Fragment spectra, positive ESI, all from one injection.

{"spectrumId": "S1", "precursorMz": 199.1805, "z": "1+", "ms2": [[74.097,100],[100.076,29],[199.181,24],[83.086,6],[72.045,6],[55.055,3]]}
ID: Likely formula C11H22N2O ([M+H]+, ion C11H23N2O+). Likely class: Organic carbonic acids and derivatives. RT 10.0 min.
Candidates for C11H22N2O [M+H]+, with the chance of each: 3-cyclohexyl-1,1-diethylurea, CCN(CC)C(=O)NC1CCCCC1: 0.20; not listed: 0.80
Fragment ions: 72.045: C3H6NO+; 74.097: C4H12N+; 83.086: C6H11+; 100.076: C5H10NO+; 199.181: precursor

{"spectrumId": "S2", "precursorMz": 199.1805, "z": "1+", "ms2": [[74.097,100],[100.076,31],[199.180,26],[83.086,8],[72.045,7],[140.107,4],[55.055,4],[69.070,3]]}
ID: Likely formula C11H22N2O ([M+H]+, ion C11H23N2O+). Likely class: Organic carbonic acids and derivatives. RT 10.2 min.
Candidates for C11H22N2O [M+H]+, with the chance of each: 3-cyclohexyl-1,1-diethylurea, CCN(CC)C(=O)NC1CCCCC1: 0.20; not listed: 0.80
Fragment ions: 72.045: C3H6NO+; 74.097: C4H12N+; 83.086: C6H11+; 100.076: C5H10NO+; 199.180: precursor

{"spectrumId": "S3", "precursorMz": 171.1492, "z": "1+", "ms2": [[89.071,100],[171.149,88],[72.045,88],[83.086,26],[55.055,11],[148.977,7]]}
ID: Likely formula C9H18N2O ([M+H]+, ion C9H19N2O+). RT 10.0 min.
Candidates for C9H18N2O [M+H]+, with the chance of each: 3-Cyclohexyl-1,1-dimethylurea, CN(C)C(=O)NC1CCCCC1: 0.28; not listed: 0.72
Fragment ions: 55.055: C4H7+; 72.045: C3H6NO+; 83.086: C6H11+; 89.071: C3H9N2O+; 171.149: precursor

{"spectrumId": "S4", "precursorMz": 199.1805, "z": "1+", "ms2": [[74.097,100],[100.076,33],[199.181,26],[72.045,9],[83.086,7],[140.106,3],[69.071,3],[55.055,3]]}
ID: Likely formula C11H22N2O ([M+H]+, ion C11H23N2O+). Likely class: Organic carbonic acids and derivatives. RT 10.1 min.
Candidates for C11H22N2O [M+H]+, with the chance of each: 3-cyclohexyl-1,1-diethylurea, CCN(CC)C(=O)NC1CCCCC1: 0.20; not listed: 0.80
Fragment ions: 72.045: C3H6NO+; 74.097: C4H12N+; 83.086: C6H11+; 100.076: C5H10NO+; 199.181: precursor

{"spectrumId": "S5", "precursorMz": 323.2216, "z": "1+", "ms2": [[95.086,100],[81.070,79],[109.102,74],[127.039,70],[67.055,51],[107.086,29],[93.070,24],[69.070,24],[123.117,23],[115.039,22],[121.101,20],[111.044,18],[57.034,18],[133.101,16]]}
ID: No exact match. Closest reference: FA 18:2;O ([M+H-H2O]+ 279.2319), shifted by +43.9898 (+CO2). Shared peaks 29, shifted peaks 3. That gives C19H31O4+. Suggests a carboxyl group added. The scaffold is a hypothesis. RT 10.0 min.
Fragment ions: 67.055: C5H7+; 69.070: C5H9+; 81.070: C6H9+; 93.070: C7H9+; 95.086: C7H11+; 107.086: C8H11+; 109.102: C8H13+; 111.044: C6H7O2+; 115.039: C5H7O3+; 121.101: C9H13+; 123.117: C9H15+; 127.039: C6H7O3+; 133.101: C10H13+

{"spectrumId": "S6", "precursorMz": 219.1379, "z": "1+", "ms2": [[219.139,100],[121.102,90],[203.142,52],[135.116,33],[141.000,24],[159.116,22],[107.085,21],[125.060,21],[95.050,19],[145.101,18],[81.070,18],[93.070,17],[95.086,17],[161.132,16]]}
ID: The ion is C14H19O2+. RT 10.0 min.
Fragment ions: 81.070: C6H9+; 93.070: C7H9+; 95.050: C6H7O+; 95.086: C7H11+; 107.085: C8H11+; 121.102: C9H13+; 125.060: C7H9O2+; 135.116: C10H15+; 145.101: C11H13+; 159.116: C12H15+; 161.132: C12H17+; 219.139: precursor

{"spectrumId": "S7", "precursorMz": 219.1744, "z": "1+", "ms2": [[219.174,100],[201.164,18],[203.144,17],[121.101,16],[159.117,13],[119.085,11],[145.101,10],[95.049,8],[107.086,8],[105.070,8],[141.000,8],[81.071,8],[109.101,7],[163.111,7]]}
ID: The ion is C15H23O+. RT 10.0 min.
Fragment ions: 81.071: C6H9+; 95.049: C6H7O+; 105.070: C8H9+; 107.086: C8H11+; 109.101: C8H13+; 119.085: C9H11+; 121.101: C9H13+; 145.101: C11H13+; 159.117: C12H15+; 201.164: C15H21+; 203.144: C14H19O+; 219.174: precursor

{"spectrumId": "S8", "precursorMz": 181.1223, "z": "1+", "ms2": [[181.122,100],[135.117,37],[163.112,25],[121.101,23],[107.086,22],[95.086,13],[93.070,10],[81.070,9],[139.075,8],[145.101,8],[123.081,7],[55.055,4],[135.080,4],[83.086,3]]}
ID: Level 2: Dihydroactinidiolide | C11H16O2 | [M+H]+ | CC1(C)CCCC2(C)OC(=O)C=C12 Isomers are not excluded. (Benzofurans). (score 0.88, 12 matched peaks). RT 10.1 min.
Fragment ions: 55.055: C4H7+; 81.070: C6H9+; 83.086: C6H11+; 93.070: C7H9+; 95.086: C7H11+; 107.086: C8H11+; 121.101: C9H13+; 123.081: C8H11O+; 135.117: C10H15+; 139.075: C8H11O2+; 145.101: C11H13+; 163.112: C11H15O+; 181.122: precursor

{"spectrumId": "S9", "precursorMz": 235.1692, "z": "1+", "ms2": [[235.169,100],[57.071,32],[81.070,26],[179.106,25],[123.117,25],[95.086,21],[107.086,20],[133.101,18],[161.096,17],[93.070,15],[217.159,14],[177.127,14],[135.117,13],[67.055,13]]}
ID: Likely formula C15H22O2 ([M+H]+, ion C15H23O2+). RT 10.0 min.
Candidates for C15H22O2 [M+H]+, with the chance of each: 3,5-Ditert-butyl-4-hydroxybenzaldehyde, CC(C)(C)c1cc(C=O)cc(C(C)(C)C)c1O: 0.10; 3,5-Di-tert-butylsalicylaldehyde, CC(C)(C)c1cc(C=O)c(O)c(C(C)(C)C)c1: 0.10; 3,5-Di-tert-butylbenzoic acid, CC(C)(C)c1cc(C(=O)O)cc(C(C)(C)C)c1: 0.04; not listed: 0.76
Fragment ions: 57.071: C4H9+; 67.055: C5H7+; 81.070: C6H9+; 93.070: C7H9+; 95.086: C7H11+; 107.086: C8H11+; 123.117: C9H15+; 133.101: C10H13+; 135.117: C10H15+; 161.096: C11H13O+; 177.127: C12H17O+; 179.106: C11H15O2+; 217.159: C15H21O+; 235.169: precursor

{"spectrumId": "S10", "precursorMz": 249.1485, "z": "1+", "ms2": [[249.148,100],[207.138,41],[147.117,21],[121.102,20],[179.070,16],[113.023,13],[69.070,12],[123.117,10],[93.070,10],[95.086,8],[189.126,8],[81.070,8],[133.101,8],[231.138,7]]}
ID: The ion is C15H21O3+. RT 10.1 min.
Fragment ions: 69.070: C5H9+; 81.070: C6H9+; 93.070: C7H9+; 95.086: C7H11+; 113.023: C5H5O3+; 121.102: C9H13+; 123.117: C9H15+; 133.101: C10H13+; 147.117: C11H15+; 179.070: C10H11O3+; 207.138: C13H19O2+; 231.138: C15H19O2+; 249.148: precursor

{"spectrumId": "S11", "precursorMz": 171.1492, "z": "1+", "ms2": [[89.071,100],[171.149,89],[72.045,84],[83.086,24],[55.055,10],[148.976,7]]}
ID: Likely formula C9H18N2O ([M+H]+, ion C9H19N2O+). RT 10.2 min.
Candidates for C9H18N2O [M+H]+, with the chance of each: 3-Cyclohexyl-1,1-dimethylurea, CN(C)C(=O)NC1CCCCC1: 0.28; not listed: 0.72
Fragment ions: 55.055: C4H7+; 72.045: C3H6NO+; 83.086: C6H11+; 89.071: C3H9N2O+; 171.149: precursor

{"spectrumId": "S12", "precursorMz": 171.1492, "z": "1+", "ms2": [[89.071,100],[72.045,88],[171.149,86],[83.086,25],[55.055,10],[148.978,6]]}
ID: Likely formula C9H18N2O ([M+H]+, ion C9H19N2O+). RT 10.1 min.
Candidates for C9H18N2O [M+H]+, with the chance of each: 3-Cyclohexyl-1,1-dimethylurea, CN(C)C(=O)NC1CCCCC1: 0.28; not listed: 0.72
Fragment ions: 55.055: C4H7+; 72.045: C3H6NO+; 83.086: C6H11+; 89.071: C3H9N2O+; 171.149: precursor

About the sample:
Species: Nostoc punctiforme PCC 73102
MS platform: Q Exactive HF
Study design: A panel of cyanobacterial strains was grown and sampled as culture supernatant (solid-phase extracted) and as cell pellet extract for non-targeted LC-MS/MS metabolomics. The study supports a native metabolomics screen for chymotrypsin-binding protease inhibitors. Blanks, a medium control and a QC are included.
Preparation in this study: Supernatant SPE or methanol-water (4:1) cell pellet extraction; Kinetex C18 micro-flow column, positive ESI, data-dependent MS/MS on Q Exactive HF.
Extract: solid-phase extraction of supernatant
Method: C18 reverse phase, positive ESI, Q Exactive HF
Material: culture supernatant (SPE)
Study: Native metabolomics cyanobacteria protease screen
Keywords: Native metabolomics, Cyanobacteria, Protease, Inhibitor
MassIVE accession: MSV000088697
